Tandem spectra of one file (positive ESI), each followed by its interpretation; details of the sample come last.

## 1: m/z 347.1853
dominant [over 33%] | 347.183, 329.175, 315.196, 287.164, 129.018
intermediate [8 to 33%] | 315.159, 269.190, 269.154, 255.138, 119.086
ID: Not annotated. Eluted at 9.5 min.

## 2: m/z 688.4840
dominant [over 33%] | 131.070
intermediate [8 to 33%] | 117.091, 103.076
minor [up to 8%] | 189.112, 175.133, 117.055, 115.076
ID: Likely formula C33H66O13 ([M+NH4]+, ion C33H70NO13+). Eluted at 9.5 min.
Ranked candidates for C33H66O13 [M+NH4]+: 12% CC(O)COC(C)COC(C)COC(C)COC(C)COC(C)COC(C)COC(C)COC(C)COC(C)COC(C)C(=O)O (in silico) | 6% CC(O)COC(C)COC(C)COC(C)COC(C)COC(C)COC(C)COC(C)COC(C)COC(C)COCCC(=O)O | 82% not listed

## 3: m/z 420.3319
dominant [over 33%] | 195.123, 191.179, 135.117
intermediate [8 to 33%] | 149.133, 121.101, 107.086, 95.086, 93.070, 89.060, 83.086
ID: Likely formula C22H42O6 ([M+NH4]+, ion C22H46NO6+). Eluted at 9.6 min.

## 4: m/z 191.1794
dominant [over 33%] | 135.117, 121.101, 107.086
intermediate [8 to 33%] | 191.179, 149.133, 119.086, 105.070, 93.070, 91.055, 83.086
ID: Composition C14H23+; not identified further. May be an in-source fragment. May be an in-source fragment of scan 3. Eluted at 9.7 min.

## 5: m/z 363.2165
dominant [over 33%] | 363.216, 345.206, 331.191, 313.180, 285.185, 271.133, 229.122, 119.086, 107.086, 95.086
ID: Likely formula C21H30O5 ([M+H]+, ion C21H31O5+). Eluted at 9.7 min.

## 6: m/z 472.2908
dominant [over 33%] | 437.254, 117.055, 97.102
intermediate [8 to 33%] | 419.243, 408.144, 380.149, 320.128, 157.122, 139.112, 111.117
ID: Likely formula C24H38O8 ([M+NH4]+, ion C24H42NO8+). Eluted at 9.7 min.

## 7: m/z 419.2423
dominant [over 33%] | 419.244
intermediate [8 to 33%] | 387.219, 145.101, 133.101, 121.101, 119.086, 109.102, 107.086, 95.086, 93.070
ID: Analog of Bufarenogin (CC12CCC(O)CC1CCC1C2C(=O)C(O)C2(C)C(c3ccc(=O)oc3)CCC12O); mass difference +2.0157, +H2. Ion C24H35O6+, neutral C24H34O6. The formula is firmer than the structure. Eluted at 9.8 min.

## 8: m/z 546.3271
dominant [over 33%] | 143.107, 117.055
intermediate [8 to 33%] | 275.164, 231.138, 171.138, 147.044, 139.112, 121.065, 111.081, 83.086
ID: Likely formula C27H44O10 ([M+NH4]+, ion C27H48NO10+). Eluted at 9.8 min.

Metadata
Source given for the study: environmental samples
Mass spectrometer: Q Exactive
Study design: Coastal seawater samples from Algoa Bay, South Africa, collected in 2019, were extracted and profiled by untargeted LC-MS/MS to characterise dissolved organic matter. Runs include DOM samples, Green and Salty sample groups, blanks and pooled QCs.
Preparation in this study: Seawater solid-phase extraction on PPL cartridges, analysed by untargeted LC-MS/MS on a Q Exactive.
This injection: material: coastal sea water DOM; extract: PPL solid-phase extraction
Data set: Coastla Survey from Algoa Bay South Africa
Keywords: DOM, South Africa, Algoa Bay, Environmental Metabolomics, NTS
